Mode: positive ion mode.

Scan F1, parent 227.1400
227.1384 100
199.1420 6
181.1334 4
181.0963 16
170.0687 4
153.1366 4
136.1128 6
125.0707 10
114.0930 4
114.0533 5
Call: Ion formula probably C11H19N2O3+. RT 2.4 min.

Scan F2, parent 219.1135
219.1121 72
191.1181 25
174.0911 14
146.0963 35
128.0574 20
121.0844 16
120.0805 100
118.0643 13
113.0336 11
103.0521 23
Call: Peaks explained: 191.1181 C11H15N2O+, 146.0963 C10H12N+, 120.0805 C8H10N+, 103.0521 C8H7+. Likely formula C12H14N2O2 ([M+H]+, ion C12H15N2O2+). RT 2.9 min.
Structure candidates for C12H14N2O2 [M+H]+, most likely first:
Cyclo(L-Phe-Ala), CC1NC(=O)C(Cc2ccccc2)NC1=O 52%
none of these 48%

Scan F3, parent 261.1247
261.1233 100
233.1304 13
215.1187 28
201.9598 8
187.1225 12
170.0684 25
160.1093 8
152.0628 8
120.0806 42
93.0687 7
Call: Peaks explained: 233.1304 C13H17N2O2+, 215.1187 C13H15N2O+, 120.0806 C8H10N+. Likely formula C14H16N2O3 ([M+H]+, ion C14H17N2O3+). RT 2.9 min.
Structure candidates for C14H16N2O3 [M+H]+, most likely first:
cyclo(-L-Phe-D-6-Hyp), O=C1C(Cc2ccccc2)N=C(O)C2(O)CCCN12 20%
cyclo(Phe-4-Hyp), O=C1C(Cc2ccccc2)N=C(O)C2CC(O)CN12 9%
none of these 71%

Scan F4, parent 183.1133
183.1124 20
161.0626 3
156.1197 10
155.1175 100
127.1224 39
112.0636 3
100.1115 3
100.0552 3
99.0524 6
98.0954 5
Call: Main product ions: 155.1175 C8H15N2O+, 127.1224 C7H15N2+, 98.0954 C6H12N+. Composition C9H15N2O2+; not identified further. RT 3.0 min.

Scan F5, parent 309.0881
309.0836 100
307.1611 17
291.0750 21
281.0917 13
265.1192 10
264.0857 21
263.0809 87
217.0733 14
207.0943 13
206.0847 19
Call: Peaks explained: 291.0750 C17H11N2O3+, 263.0809 C16H11N2O2+. Likely formula C17H12N2O4 ([M+H]+, ion C17H13N2O4+). RT 5.2 min.
Structure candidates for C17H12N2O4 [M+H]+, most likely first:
Flazin, O=C(O)c1cc2c([nH]c3ccccc32)c(-c2ccc(CO)o2)n1 49%
Chaetominedione, O=c1[nH]c(O)c2cc3ccccc3nc2c1-c1ccc(CO)o1 4%
none of these 47%

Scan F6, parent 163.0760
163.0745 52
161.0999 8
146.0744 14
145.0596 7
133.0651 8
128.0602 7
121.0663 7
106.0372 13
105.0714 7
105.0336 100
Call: Fragment formulas: 133.0651 C9H9O+, 121.0663 C8H9O+, 105.0714 C8H9+, 105.0336 C7H5O+. Likely formula C10H10O2 ([M+H]+, ion C10H11O2+). RT 9.6 min.
Structure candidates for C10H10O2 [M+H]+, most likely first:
Benzoylacetone, CC(=O)CC(=O)c1ccccc1 38%
Allyl benzoate, C=CCOC(=O)c1ccccc1 9%
1-(7-methoxycyclohepta-1,3,4,6-tetraen-1-yl)ethanone, COC1=CC=C=CC=C1C(C)=O 5%
none of these 48%

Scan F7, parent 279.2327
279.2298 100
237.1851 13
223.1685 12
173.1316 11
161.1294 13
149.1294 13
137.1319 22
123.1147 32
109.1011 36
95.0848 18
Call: Fragments: 237.1851 C15H25O2+, 223.1685 C14H23O2+, 137.1319 C10H17+, 123.1147 C9H15+, 109.1011 C8H13+, 95.0848 C7H11+. Composition C18H31O2+; not identified further. RT 11.2 min.

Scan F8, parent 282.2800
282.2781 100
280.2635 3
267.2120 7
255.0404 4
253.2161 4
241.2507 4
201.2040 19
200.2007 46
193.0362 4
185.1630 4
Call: Fragments: 241.2507 C16H33O+, 200.2007 C12H26NO+. Likely formula C18H35NO ([M+H]+, ion C18H36NO+). RT 11.2 min.

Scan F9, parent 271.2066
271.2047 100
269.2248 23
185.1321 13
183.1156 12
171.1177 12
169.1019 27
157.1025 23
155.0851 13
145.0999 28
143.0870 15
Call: Fragments: 185.1321 C14H17+, 169.1019 C13H13+, 157.1025 C12H13+, 155.0851 C12H11+, 145.0999 C11H13+, 143.0870 C11H11+. Composition C19H27O+; not identified further. RT 11.3 min.

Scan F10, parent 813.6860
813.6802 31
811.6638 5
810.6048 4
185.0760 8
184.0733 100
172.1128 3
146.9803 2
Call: Likely formula C47H93N2O6P ([M+H]+, ion C47H94N2O6P+). RT 11.7 min.

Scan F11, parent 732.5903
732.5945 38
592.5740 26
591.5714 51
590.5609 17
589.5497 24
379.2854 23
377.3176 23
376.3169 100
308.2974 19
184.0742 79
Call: Assigned ions: 591.5714 C39H75O3+, 590.5609 C35H77NO3P+, 379.2854 C23H39O4+, 308.2974 C20H38NO+. The ion is best explained as C41H83NO7P+. RT 11.9 min.

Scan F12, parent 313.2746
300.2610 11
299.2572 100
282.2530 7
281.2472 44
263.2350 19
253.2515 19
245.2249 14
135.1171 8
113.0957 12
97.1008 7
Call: Main product ions: 299.2572 C18H35O3+, 281.2472 C18H33O2+, 263.2350 C18H31O+. Likely formula C19H36O3 ([M+H]+, ion C19H37O3+). RT 12.2 min.
Structure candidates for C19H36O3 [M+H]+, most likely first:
Methyl 10-oxooctadecanoate, CCCCCCCCC(=O)CCCCCCCCC(=O)OC 44%
none of these 56%

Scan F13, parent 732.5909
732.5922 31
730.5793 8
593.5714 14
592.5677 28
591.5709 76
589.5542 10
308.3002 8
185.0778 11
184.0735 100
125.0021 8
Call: Peaks explained: 592.5677 C38H74NO3+, 591.5709 C39H75O3+, 589.5542 C39H73O3+. Composition C41H83NO7P+; not identified further. RT 12.8 min.

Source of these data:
Source given for the study: mixed oral bacterial isolates
Instrument: maXis
Material: biofilm extract
Dataset: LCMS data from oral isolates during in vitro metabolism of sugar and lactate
